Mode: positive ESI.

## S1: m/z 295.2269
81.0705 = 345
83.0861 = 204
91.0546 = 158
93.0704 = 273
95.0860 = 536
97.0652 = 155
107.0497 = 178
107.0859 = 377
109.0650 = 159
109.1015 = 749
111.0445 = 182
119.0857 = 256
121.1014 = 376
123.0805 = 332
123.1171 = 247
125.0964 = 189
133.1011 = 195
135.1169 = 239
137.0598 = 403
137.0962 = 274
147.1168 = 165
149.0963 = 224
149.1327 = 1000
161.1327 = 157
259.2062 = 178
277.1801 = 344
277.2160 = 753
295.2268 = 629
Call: Composition C18H31O3+; not identified further. Retention 10.2 min.
Peak formulas, by exact mass: 81.0705 = C6H9+ | 83.0861 = C6H11+ | 91.0546 = C7H7+ | 93.0704 = C7H9+ | 95.0860 = C7H11+ | 97.0652 = C6H9O+ | 107.0497 = C7H7O+ | 107.0859 = C8H11+ | 109.0650 = C7H9O+ | 109.1015 = C8H13+ | 111.0445 = C6H7O2+ | 119.0857 = C9H11+ | 121.1014 = C9H13+ | 123.0805 = C8H11O+ | 123.1171 = C9H15+ | 125.0964 = C8H13O+ | 133.1011 = C10H13+ | 135.1169 = C10H15+ | 137.0598 = C8H9O2+ | 137.0962 = C9H13O+ | 147.1168 = C11H15+ | 149.0963 = C10H13O+ | 149.1327 = C11H17+ | 161.1327 = C12H17+ | 259.2062 = C18H27O+ (loss of 2 H2O) | 277.2160 = C18H29O2+ (loss of H2O) | 295.2268 = C18H31O3+ precursor

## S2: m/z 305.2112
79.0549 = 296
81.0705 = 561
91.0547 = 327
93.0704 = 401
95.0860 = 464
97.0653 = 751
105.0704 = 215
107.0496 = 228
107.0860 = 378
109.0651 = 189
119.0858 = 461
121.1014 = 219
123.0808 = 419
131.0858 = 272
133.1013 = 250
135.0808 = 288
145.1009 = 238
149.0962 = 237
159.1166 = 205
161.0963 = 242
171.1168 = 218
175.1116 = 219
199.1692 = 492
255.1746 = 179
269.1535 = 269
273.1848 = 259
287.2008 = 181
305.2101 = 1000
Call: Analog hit: FA 18:3;O2 | [M+H-H2O]+ | delta +12.0000 | +C. That gives C19H29O3+. The formula is firmer than the structure. Retention 10.1 min.
Peak formulas, by exact mass: 79.0549 = C6H7+ | 81.0705 = C6H9+ | 91.0547 = C7H7+ | 93.0704 = C7H9+ | 95.0860 = C7H11+ | 97.0653 = C6H9O+ | 105.0704 = C8H9+ | 107.0496 = C7H7O+ | 107.0860 = C8H11+ | 109.0651 = C7H9O+ | 119.0858 = C9H11+ | 121.1014 = C9H13+ | 123.0808 = C8H11O+ | 131.0858 = C10H11+ | 133.1013 = C10H13+ | 135.0808 = C9H11O+ | 145.1009 = C11H13+ | 149.0962 = C10H13O+ | 159.1166 = C12H15+ | 161.0963 = C11H13O+ | 171.1168 = C13H15+ | 175.1116 = C12H15O+ | 287.2008 = C19H27O2+ (loss of H2O) | 305.2101 = C19H29O3+ precursor

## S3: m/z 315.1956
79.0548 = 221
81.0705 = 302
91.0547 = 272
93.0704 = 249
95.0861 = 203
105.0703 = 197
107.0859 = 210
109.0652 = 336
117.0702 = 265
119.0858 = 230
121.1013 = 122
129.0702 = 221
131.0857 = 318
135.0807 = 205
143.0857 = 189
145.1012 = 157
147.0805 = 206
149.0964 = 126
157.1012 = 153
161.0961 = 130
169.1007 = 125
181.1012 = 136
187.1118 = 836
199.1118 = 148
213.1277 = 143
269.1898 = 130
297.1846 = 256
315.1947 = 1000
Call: Composition C20H27O3+; not identified further. Retention 10.1 min.
Peak formulas, by exact mass: 79.0548 = C6H7+ | 81.0705 = C6H9+ | 91.0547 = C7H7+ | 93.0704 = C7H9+ | 95.0861 = C7H11+ | 105.0703 = C8H9+ | 107.0859 = C8H11+ | 109.0652 = C7H9O+ | 117.0702 = C9H9+ | 119.0858 = C9H11+ | 121.1013 = C9H13+ | 129.0702 = C10H9+ | 131.0857 = C10H11+ | 135.0807 = C9H11O+ | 143.0857 = C11H11+ | 145.1012 = C11H13+ | 147.0805 = C10H11O+ | 149.0964 = C10H13O+ | 157.1012 = C12H13+ | 161.0961 = C11H13O+ | 169.1007 = C13H13+ | 181.1012 = C14H13+ | 187.1118 = C13H15O+ | 199.1118 = C14H15O+ | 213.1277 = C15H17O+ | 269.1898 = C19H25O+ (loss of CH2O2) | 297.1846 = C20H25O2+ (loss of H2O) | 315.1947 = C20H27O3+ precursor

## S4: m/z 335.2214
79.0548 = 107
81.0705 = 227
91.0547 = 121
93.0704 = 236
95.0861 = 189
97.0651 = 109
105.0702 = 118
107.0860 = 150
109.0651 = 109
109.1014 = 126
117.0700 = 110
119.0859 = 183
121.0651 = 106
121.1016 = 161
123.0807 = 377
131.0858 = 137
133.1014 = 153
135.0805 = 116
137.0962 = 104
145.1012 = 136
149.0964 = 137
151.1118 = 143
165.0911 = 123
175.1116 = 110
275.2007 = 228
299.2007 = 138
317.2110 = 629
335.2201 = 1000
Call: Not annotated. Retention 10.2 min.

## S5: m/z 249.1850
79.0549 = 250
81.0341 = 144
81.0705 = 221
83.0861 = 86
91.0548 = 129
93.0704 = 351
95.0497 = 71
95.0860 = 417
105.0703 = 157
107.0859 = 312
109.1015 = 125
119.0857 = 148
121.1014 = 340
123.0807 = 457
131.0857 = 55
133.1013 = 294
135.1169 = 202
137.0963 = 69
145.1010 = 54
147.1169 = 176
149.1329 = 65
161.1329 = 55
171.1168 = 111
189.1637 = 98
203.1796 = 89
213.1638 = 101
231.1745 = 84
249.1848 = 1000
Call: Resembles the [M+H-H2O]+ spectrum of FA 18:4;O (m/z 275.2006); the precursor differs by -C2H2. That gives C16H25O2+. The link is tentative. Retention 10.1 min.
Peak formulas, by exact mass: 79.0549 = C6H7+ | 81.0341 = C5H5O+ | 81.0705 = C6H9+ | 83.0861 = C6H11+ | 91.0548 = C7H7+ | 93.0704 = C7H9+ | 95.0860 = C7H11+ | 105.0703 = C8H9+ | 107.0859 = C8H11+ | 109.1015 = C8H13+ | 119.0857 = C9H11+ | 121.1014 = C9H13+ | 123.0807 = C8H11O+ | 131.0857 = C10H11+ | 133.1013 = C10H13+ | 135.1169 = C10H15+ | 137.0963 = C9H13O+ | 145.1010 = C11H13+ | 147.1169 = C11H15+ | 161.1329 = C12H17+ (loss of C4H8O2) | 171.1168 = C13H15+ (loss of C3H10O2) | 189.1637 = C14H21+ (loss of C2H4O2) | 203.1796 = C15H23+ (loss of CH2O2) | 213.1638 = C16H21+ (loss of 2 H2O) | 231.1745 = C16H23O+ (loss of H2O) | 249.1848 = C16H25O2+ precursor

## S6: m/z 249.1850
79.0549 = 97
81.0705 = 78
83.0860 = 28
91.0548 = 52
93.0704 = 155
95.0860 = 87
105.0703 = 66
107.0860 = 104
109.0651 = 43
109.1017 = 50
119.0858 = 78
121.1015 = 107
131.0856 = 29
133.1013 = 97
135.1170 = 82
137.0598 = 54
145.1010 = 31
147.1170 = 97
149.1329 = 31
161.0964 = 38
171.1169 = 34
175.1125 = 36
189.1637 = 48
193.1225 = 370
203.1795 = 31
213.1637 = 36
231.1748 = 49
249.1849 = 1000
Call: Ion C16H25O2+, likely [M+H]+ of C16H24O2; structure open. Retention 10.3 min.
Peak formulas, by exact mass: 79.0549 = C6H7+ | 81.0705 = C6H9+ | 83.0860 = C6H11+ | 91.0548 = C7H7+ | 93.0704 = C7H9+ | 95.0860 = C7H11+ | 105.0703 = C8H9+ | 107.0860 = C8H11+ | 109.0651 = C7H9O+ | 109.1017 = C8H13+ | 119.0858 = C9H11+ | 121.1015 = C9H13+ | 131.0856 = C10H11+ | 133.1013 = C10H13+ | 135.1170 = C10H15+ | 137.0598 = C8H9O2+ | 145.1010 = C11H13+ | 147.1170 = C11H15+ | 149.1329 = C11H17+ | 161.0964 = C11H13O+ (loss of C5H12O) | 171.1169 = C13H15+ (loss of C3H10O2) | 175.1125 = C12H15O+ (loss of C4H10O) | 189.1637 = C14H21+ (loss of C2H4O2) | 193.1225 = C12H17O2+ (loss of C4H8) | 203.1795 = C15H23+ (loss of CH2O2) | 213.1637 = C16H21+ (loss of 2 H2O) | 231.1748 = C16H23O+ (loss of H2O) | 249.1849 = C16H25O2+ precursor

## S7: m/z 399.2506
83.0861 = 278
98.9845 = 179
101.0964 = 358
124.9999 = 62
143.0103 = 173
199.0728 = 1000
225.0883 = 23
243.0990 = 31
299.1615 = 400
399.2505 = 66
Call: Level 2: Tri(butoxyethyl)phosphate | C18H39O7P | [M+H]+ | CCCCOCCOP(=O)(OCCOCCCC)OCCOCCCC. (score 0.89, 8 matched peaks). Retention 10.4 min.
Peak formulas, by exact mass: 83.0861 = C6H11+ | 98.9845 = H4O4P+ | 101.0964 = C6H13O+ (*CCOCCCC) | 124.9999 = C2H6O4P+ | 143.0103 = C2H8O5P+ | 199.0728 = C6H16O5P+ | 225.0883 = C8H18O5P+ | 243.0990 = C8H20O6P+ | 299.1615 = C12H28O6P+ (*OP(=O)(OCCOCCCC)OCCOCCCC) | 399.2505 = C18H40O7P+ precursor

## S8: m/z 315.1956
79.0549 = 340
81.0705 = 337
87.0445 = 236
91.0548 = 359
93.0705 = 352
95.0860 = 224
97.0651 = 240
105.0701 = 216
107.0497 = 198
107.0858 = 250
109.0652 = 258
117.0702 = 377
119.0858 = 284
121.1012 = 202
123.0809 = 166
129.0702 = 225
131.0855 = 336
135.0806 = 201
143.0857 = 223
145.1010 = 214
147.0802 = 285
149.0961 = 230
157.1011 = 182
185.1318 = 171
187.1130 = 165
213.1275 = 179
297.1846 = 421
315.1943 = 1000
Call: Composition C20H27O3+; not identified further. Retention 10.4 min.
Peak formulas, by exact mass: 79.0549 = C6H7+ | 81.0705 = C6H9+ | 87.0445 = C4H7O2+ | 91.0548 = C7H7+ | 93.0705 = C7H9+ | 95.0860 = C7H11+ | 97.0651 = C6H9O+ | 105.0701 = C8H9+ | 107.0497 = C7H7O+ | 107.0858 = C8H11+ | 109.0652 = C7H9O+ | 117.0702 = C9H9+ | 119.0858 = C9H11+ | 121.1012 = C9H13+ | 123.0809 = C8H11O+ | 129.0702 = C10H9+ | 131.0855 = C10H11+ | 135.0806 = C9H11O+ | 143.0857 = C11H11+ | 145.1010 = C11H13+ | 147.0802 = C10H11O+ | 149.0961 = C10H13O+ | 157.1011 = C12H13+ | 185.1318 = C14H17+ | 187.1130 = C13H15O+ | 213.1275 = C15H17O+ | 297.1846 = C20H25O2+ (loss of H2O) | 315.1943 = C20H27O3+ precursor

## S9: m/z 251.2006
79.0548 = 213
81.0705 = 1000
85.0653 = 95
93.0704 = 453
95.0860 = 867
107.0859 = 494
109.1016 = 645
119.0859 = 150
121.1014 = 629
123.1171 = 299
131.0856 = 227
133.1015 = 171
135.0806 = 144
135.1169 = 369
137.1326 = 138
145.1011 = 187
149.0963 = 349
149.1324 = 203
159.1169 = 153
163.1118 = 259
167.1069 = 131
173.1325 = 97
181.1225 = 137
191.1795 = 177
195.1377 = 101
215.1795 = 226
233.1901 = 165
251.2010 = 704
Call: Composition C16H27O2+; not identified further. Retention 9.9 min.
Peak formulas, by exact mass: 79.0548 = C6H7+ | 81.0705 = C6H9+ | 85.0653 = C5H9O+ | 93.0704 = C7H9+ | 95.0860 = C7H11+ | 107.0859 = C8H11+ | 109.1016 = C8H13+ | 119.0859 = C9H11+ | 121.1014 = C9H13+ | 123.1171 = C9H15+ | 131.0856 = C10H11+ | 133.1015 = C10H13+ | 135.0806 = C9H11O+ | 135.1169 = C10H15+ | 137.1326 = C10H17+ | 149.0963 = C10H13O+ | 149.1324 = C11H17+ | 163.1118 = C11H15O+ (loss of C5H12O) | 167.1069 = C10H15O2+ (loss of C6H12) | 173.1325 = C13H17+ (loss of C3H10O2) | 181.1225 = C11H17O2+ (loss of C5H10) | 191.1795 = C14H23+ (loss of C2H4O2) | 195.1377 = C12H19O2+ (loss of C4H8) | 215.1795 = C16H23+ (loss of 2 H2O) | 233.1901 = C16H25O+ (loss of H2O) | 251.2010 = C16H27O2+ precursor

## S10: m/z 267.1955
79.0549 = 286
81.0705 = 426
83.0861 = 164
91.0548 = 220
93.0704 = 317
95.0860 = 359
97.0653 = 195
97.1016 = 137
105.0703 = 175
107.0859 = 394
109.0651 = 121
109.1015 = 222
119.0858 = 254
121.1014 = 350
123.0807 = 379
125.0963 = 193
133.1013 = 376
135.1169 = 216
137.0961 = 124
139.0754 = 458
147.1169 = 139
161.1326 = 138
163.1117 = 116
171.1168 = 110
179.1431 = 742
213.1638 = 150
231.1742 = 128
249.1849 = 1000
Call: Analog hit: FA 18:2;O3 | [M+H-2H2O]+ | delta -26.0157 | -C2H2. Ion formula C16H27O3+. The formula is firmer than the structure. Retention 9.9 min.
Peak formulas, by exact mass: 79.0549 = C6H7+ | 81.0705 = C6H9+ | 83.0861 = C6H11+ | 91.0548 = C7H7+ | 93.0704 = C7H9+ | 95.0860 = C7H11+ | 97.0653 = C6H9O+ | 97.1016 = C7H13+ | 105.0703 = C8H9+ | 107.0859 = C8H11+ | 109.0651 = C7H9O+ | 109.1015 = C8H13+ | 119.0858 = C9H11+ | 121.1014 = C9H13+ | 123.0807 = C8H11O+ | 125.0963 = C8H13O+ | 133.1013 = C10H13+ | 135.1169 = C10H15+ | 137.0961 = C9H13O+ | 147.1169 = C11H15+ | 161.1326 = C12H17+ | 163.1117 = C11H15O+ | 171.1168 = C13H15+ (loss of C3H12O3) | 213.1638 = C16H21+ (loss of 3 H2O) | 231.1742 = C16H23O+ (loss of 2 H2O) | 249.1849 = C16H25O2+ (loss of H2O)

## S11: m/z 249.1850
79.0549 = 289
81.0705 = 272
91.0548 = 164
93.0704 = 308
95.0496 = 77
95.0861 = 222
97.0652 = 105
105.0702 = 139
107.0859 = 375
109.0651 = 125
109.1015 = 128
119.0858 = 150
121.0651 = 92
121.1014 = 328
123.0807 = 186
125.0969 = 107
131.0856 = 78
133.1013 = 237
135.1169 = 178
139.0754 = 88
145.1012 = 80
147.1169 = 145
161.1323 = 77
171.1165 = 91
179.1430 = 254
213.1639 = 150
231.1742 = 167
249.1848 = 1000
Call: Composition C16H25O2+; not identified further. Retention 9.9 min.
Peak formulas, by exact mass: 79.0549 = C6H7+ | 81.0705 = C6H9+ | 91.0548 = C7H7+ | 93.0704 = C7H9+ | 95.0496 = C6H7O+ | 95.0861 = C7H11+ | 97.0652 = C6H9O+ | 105.0702 = C8H9+ | 107.0859 = C8H11+ | 109.0651 = C7H9O+ | 109.1015 = C8H13+ | 119.0858 = C9H11+ | 121.0651 = C8H9O+ | 121.1014 = C9H13+ | 123.0807 = C8H11O+ | 125.0969 = C8H13O+ | 131.0856 = C10H11+ | 133.1013 = C10H13+ | 135.1169 = C10H15+ | 139.0754 = C8H11O2+ | 145.1012 = C11H13+ | 147.1169 = C11H15+ | 161.1323 = C12H17+ (loss of C4H8O2) | 171.1165 = C13H15+ (loss of C3H10O2) | 179.1430 = C12H19O+ (loss of C4H6O) | 213.1639 = C16H21+ (loss of 2 H2O) | 231.1742 = C16H23O+ (loss of H2O) | 249.1848 = C16H25O2+ precursor

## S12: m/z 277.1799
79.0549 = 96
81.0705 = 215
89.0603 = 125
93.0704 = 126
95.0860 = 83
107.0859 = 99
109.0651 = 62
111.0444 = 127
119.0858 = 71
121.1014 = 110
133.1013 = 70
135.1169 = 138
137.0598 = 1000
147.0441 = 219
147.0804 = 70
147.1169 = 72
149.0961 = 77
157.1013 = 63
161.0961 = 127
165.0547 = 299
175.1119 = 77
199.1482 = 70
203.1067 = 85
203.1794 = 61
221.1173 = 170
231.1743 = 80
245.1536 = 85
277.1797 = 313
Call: Composition C17H25O3+; not identified further. Retention 10.0 min.
Peak formulas, by exact mass: 79.0549 = C6H7+ | 81.0705 = C6H9+ | 93.0704 = C7H9+ | 95.0860 = C7H11+ | 107.0859 = C8H11+ | 109.0651 = C7H9O+ | 111.0444 = C6H7O2+ | 119.0858 = C9H11+ | 121.1014 = C9H13+ | 133.1013 = C10H13+ | 135.1169 = C10H15+ | 137.0598 = C8H9O2+ | 147.0441 = C9H7O2+ | 147.0804 = C10H11O+ | 147.1169 = C11H15+ | 149.0961 = C10H13O+ | 157.1013 = C12H13+ | 161.0961 = C11H13O+ | 165.0547 = C9H9O3+ | 175.1119 = C12H15O+ | 199.1482 = C15H19+ (loss of C2H6O3) | 203.1067 = C13H15O2+ (loss of C4H10O) | 203.1794 = C15H23+ (loss of C2H2O3) | 221.1173 = C13H17O3+ (loss of C4H8) | 231.1743 = C16H23O+ (loss of CH2O2) | 245.1536 = C16H21O2+ (loss of CH4O) | 277.1797 = C17H25O3+ precursor

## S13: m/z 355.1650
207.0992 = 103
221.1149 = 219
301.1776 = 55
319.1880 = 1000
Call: No confident match or formula. Retention 9.9 min.

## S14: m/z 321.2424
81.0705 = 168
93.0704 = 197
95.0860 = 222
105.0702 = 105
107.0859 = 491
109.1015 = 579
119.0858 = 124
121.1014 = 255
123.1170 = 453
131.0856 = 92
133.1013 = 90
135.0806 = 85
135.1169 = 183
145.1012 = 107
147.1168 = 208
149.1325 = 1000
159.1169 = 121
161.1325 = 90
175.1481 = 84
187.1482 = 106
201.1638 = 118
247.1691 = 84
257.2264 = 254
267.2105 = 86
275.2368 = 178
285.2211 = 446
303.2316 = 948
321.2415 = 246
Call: Composition C20H33O3+; not identified further. Likely class: Prenol lipids. Retention 10.2 min.
Peak formulas, by exact mass: 81.0705 = C6H9+ | 93.0704 = C7H9+ | 95.0860 = C7H11+ | 105.0702 = C8H9+ | 107.0859 = C8H11+ | 109.1015 = C8H13+ | 119.0858 = C9H11+ | 121.1014 = C9H13+ | 123.1170 = C9H15+ | 131.0856 = C10H11+ | 133.1013 = C10H13+ | 135.0806 = C9H11O+ | 135.1169 = C10H15+ | 145.1012 = C11H13+ | 147.1168 = C11H15+ | 149.1325 = C11H17+ | 159.1169 = C12H15+ | 161.1325 = C12H17+ | 175.1481 = C13H19+ | 187.1482 = C14H19+ | 201.1638 = C15H21+ | 247.1691 = C16H23O2+ (loss of C4H10O) | 257.2264 = C19H29+ (loss of CH2O2 + H2O) | 267.2105 = C20H27+ (loss of 3 H2O) | 275.2368 = C19H31O+ (loss of CH2O2) | 285.2211 = C20H29O+ (loss of 2 H2O) | 303.2316 = C20H31O2+ (loss of H2O) | 321.2415 = C20H33O3+ precursor

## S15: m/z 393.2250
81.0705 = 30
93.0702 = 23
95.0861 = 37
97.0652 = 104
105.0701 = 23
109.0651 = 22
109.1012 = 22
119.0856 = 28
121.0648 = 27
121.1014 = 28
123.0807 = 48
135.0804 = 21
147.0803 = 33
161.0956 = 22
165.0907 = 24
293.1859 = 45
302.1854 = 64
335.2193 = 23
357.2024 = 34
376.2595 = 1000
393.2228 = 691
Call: Not annotated. Retention 10.1 min.

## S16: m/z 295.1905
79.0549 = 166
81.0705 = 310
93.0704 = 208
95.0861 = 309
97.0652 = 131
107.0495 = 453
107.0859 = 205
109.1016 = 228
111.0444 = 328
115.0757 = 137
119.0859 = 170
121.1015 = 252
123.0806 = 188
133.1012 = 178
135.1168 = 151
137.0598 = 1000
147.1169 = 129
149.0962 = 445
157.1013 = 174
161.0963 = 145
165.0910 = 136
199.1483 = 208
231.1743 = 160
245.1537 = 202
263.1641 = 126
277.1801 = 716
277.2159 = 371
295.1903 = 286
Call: Composition C17H27O4+; not identified further. Retention 10.1 min.
Peak formulas, by exact mass: 79.0549 = C6H7+ | 81.0705 = C6H9+ | 93.0704 = C7H9+ | 95.0861 = C7H11+ | 97.0652 = C6H9O+ | 107.0495 = C7H7O+ | 107.0859 = C8H11+ | 109.1016 = C8H13+ | 111.0444 = C6H7O2+ | 115.0757 = C6H11O2+ | 119.0859 = C9H11+ | 121.1015 = C9H13+ | 123.0806 = C8H11O+ | 133.1012 = C10H13+ | 135.1168 = C10H15+ | 137.0598 = C8H9O2+ | 147.1169 = C11H15+ | 149.0962 = C10H13O+ | 157.1013 = C12H13+ | 161.0963 = C11H13O+ | 165.0910 = C10H13O2+ | 199.1483 = C15H19+ (loss of C2H8O4) | 231.1743 = C16H23O+ (loss of CH2O2 + H2O) | 245.1537 = C16H21O2+ (loss of CH6O2) | 263.1641 = C16H23O3+ (loss of CH4O) | 277.1801 = C17H25O3+ (loss of H2O) | 295.1903 = C17H27O4+ precursor

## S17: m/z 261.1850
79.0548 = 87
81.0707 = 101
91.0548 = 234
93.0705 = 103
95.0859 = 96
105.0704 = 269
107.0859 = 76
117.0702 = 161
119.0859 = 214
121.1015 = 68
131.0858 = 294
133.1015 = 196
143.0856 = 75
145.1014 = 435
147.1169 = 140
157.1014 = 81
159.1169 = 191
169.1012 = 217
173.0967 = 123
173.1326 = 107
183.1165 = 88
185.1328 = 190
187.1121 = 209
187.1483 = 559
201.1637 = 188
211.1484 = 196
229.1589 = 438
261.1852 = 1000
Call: Composition C17H25O2+; not identified further. Retention 9.9 min.
Peak formulas, by exact mass: 79.0548 = C6H7+ | 81.0707 = C6H9+ | 91.0548 = C7H7+ | 93.0705 = C7H9+ | 95.0859 = C7H11+ | 105.0704 = C8H9+ | 107.0859 = C8H11+ | 117.0702 = C9H9+ | 119.0859 = C9H11+ | 121.1015 = C9H13+ | 131.0858 = C10H11+ | 133.1015 = C10H13+ | 143.0856 = C11H11+ | 145.1014 = C11H13+ | 147.1169 = C11H15+ | 157.1014 = C12H13+ | 159.1169 = C12H15+ | 173.0967 = C12H13O+ (loss of C5H12O) | 173.1326 = C13H17+ (loss of C4H8O2) | 183.1165 = C14H15+ (loss of C3H10O2) | 185.1328 = C14H17+ (loss of C3H8O2) | 187.1121 = C13H15O+ (loss of C4H10O) | 187.1483 = C14H19+ (loss of C3H6O2) | 201.1637 = C15H21+ (loss of C2H4O2) | 211.1484 = C16H19+ (loss of CH6O2) | 229.1589 = C16H21O+ (loss of CH4O) | 261.1852 = C17H25O2+ precursor

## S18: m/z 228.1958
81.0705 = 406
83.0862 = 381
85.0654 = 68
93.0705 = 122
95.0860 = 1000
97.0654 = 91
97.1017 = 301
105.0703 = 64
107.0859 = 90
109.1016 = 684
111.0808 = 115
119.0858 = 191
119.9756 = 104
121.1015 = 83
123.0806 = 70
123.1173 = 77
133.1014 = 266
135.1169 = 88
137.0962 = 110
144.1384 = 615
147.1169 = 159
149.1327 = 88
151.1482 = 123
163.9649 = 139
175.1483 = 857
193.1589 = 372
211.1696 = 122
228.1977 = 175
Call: Composition C13H26NO2+; not identified further. Retention 10.2 min.
Peak formulas, by exact mass: 81.0705 = C6H9+ | 83.0862 = C6H11+ | 85.0654 = C5H9O+ | 93.0705 = C7H9+ | 95.0860 = C7H11+ | 97.0654 = C6H9O+ | 97.1017 = C7H13+ | 105.0703 = C8H9+ | 107.0859 = C8H11+ | 109.1016 = C8H13+ | 111.0808 = C7H11O+ | 119.0858 = C9H11+ | 121.1015 = C9H13+ | 123.0806 = C8H11O+ | 123.1173 = C9H15+ | 133.1014 = C10H13+ (loss of C3H13NO2) | 135.1169 = C10H15+ (loss of C3H11NO2) | 144.1384 = C8H18NO+ (loss of C5H8O) | 147.1169 = C11H15+ (loss of C2H11NO2) | 149.1327 = C11H17+ (loss of C2H9NO2) | 151.1482 = C11H19+ (loss of C2H7NO2) | 175.1483 = C13H19+ (loss of 2 H2O + NH3) | 193.1589 = C13H21O+ (loss of H2O + NH3) | 211.1696 = C13H23O2+ (loss of NH3) | 228.1977 = C13H26NO2+ precursor

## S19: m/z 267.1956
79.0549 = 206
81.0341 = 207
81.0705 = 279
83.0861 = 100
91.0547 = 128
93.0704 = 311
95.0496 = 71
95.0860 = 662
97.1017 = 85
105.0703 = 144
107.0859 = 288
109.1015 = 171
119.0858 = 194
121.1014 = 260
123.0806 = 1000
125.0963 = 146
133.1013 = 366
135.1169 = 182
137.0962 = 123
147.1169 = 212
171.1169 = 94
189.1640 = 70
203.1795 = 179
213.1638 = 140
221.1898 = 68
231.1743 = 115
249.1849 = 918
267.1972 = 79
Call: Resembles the [M+H-2H2O]+ spectrum of FA 18:2;O3 (m/z 293.2111); the precursor differs by -C2H2. Ion formula C16H27O3+. The scaffold is a hypothesis. Retention 10.1 min.
Peak formulas, by exact mass: 79.0549 = C6H7+ | 81.0341 = C5H5O+ | 81.0705 = C6H9+ | 83.0861 = C6H11+ | 91.0547 = C7H7+ | 93.0704 = C7H9+ | 95.0496 = C6H7O+ | 95.0860 = C7H11+ | 97.1017 = C7H13+ | 105.0703 = C8H9+ | 107.0859 = C8H11+ | 109.1015 = C8H13+ | 119.0858 = C9H11+ | 121.1014 = C9H13+ | 123.0806 = C8H11O+ | 125.0963 = C8H13O+ | 133.1013 = C10H13+ | 135.1169 = C10H15+ | 137.0962 = C9H13O+ | 147.1169 = C11H15+ | 171.1169 = C13H15+ (loss of C3H12O3) | 203.1795 = C15H23+ (loss of CH2O2 + H2O) | 213.1638 = C16H21+ (loss of 3 H2O) | 221.1898 = C15H25O+ (loss of CH2O2) | 231.1743 = C16H23O+ (loss of 2 H2O) | 249.1849 = C16H25O2+ (loss of H2O) | 267.1972 = C16H27O3+ precursor

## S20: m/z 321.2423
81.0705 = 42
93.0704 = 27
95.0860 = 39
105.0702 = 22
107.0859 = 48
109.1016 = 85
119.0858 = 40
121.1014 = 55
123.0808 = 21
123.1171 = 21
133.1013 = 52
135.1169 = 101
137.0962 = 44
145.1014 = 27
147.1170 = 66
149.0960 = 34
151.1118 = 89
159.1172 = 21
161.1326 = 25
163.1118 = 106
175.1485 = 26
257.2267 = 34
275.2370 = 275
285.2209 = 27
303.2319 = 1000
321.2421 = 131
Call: Ion C20H33O3+, likely [M+H]+ of C20H32O3; structure open. Retention 10.5 min.
Peak formulas, by exact mass: 81.0705 = C6H9+ | 107.0859 = C8H11+ | 109.1016 = C8H13+ | 121.1014 = C9H13+ | 133.1013 = C10H13+ | 135.1169 = C10H15+ | 137.0962 = C9H13O+ | 147.1170 = C11H15+ | 151.1118 = C10H15O+ | 163.1118 = C11H15O+ | 275.2370 = C19H31O+ (loss of CH2O2) | 303.2319 = C20H31O2+ (loss of H2O) | 321.2421 = C20H33O3+ precursor
Ranked candidates for C20H32O3 [M+H]+: 0.35 12,15-Epoxy-13,14-dimethyloctadeca-12,14,16-trienoic acid, CC=Cc1oc(CCCCCCCCCCC(=O)O)c(C)c1C | 0.06 6-Oxocativic acid, CC1=CC(=O)C2C(C)(C)CCCC2(C)C1CCC(C)CC(=O)O | 0.59 other

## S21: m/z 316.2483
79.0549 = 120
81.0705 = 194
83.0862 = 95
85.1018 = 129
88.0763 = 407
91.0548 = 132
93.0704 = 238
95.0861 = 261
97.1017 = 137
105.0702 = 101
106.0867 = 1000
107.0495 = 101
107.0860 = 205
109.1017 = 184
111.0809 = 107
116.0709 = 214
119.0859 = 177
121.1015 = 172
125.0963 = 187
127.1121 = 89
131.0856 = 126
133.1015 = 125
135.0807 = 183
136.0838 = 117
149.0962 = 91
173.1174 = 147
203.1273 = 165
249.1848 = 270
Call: Composition C17H34NO4+; not identified further. Retention 9.9 min.
Peak formulas, by exact mass: 79.0549 = C6H7+ | 81.0705 = C6H9+ | 83.0862 = C6H11+ | 85.1018 = C6H13+ | 91.0548 = C7H7+ | 93.0704 = C7H9+ | 95.0861 = C7H11+ | 97.1017 = C7H13+ | 105.0702 = C8H9+ | 107.0495 = C7H7O+ | 107.0860 = C8H11+ | 109.1017 = C8H13+ | 111.0809 = C7H11O+ | 119.0859 = C9H11+ | 121.1015 = C9H13+ | 125.0963 = C8H13O+ | 127.1121 = C8H15O+ | 131.0856 = C10H11+ | 133.1015 = C10H13+ | 135.0807 = C9H11O+ | 149.0962 = C10H13O+ | 173.1174 = C9H17O3+ | 203.1273 = C10H19O4+ | 249.1848 = C16H25O2+ (loss of CH9NO2)

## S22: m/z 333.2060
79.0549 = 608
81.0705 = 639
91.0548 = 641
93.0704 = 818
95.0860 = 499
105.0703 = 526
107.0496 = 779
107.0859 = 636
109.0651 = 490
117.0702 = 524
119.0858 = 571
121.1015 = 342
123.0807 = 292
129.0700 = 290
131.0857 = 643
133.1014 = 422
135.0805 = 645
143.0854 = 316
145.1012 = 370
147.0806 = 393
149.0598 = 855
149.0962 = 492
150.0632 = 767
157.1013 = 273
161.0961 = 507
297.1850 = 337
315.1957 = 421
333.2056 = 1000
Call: Composition C20H29O4+; not identified further. Retention 10.0 min.
Peak formulas, by exact mass: 79.0549 = C6H7+ | 81.0705 = C6H9+ | 91.0548 = C7H7+ | 93.0704 = C7H9+ | 95.0860 = C7H11+ | 105.0703 = C8H9+ | 107.0496 = C7H7O+ | 107.0859 = C8H11+ | 109.0651 = C7H9O+ | 117.0702 = C9H9+ | 119.0858 = C9H11+ | 121.1015 = C9H13+ | 123.0807 = C8H11O+ | 129.0700 = C10H9+ | 131.0857 = C10H11+ | 133.1014 = C10H13+ | 135.0805 = C9H11O+ | 143.0854 = C11H11+ | 145.1012 = C11H13+ | 147.0806 = C10H11O+ | 149.0598 = C9H9O2+ | 149.0962 = C10H13O+ | 157.1013 = C12H13+ | 161.0961 = C11H13O+ | 297.1850 = C20H25O2+ (loss of 2 H2O) | 315.1957 = C20H27O3+ (loss of H2O) | 333.2056 = C20H29O4+ precursor

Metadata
Sample origin: Pseudo-nitzschia australis
Mass spectrometer: Q Exactive
Extract: 20% methanol
Material: cell extract
Method: Q Exactive, positive mode, top5 DDA
Study: Pseudonitzschia Cell Extracts 191228
Repository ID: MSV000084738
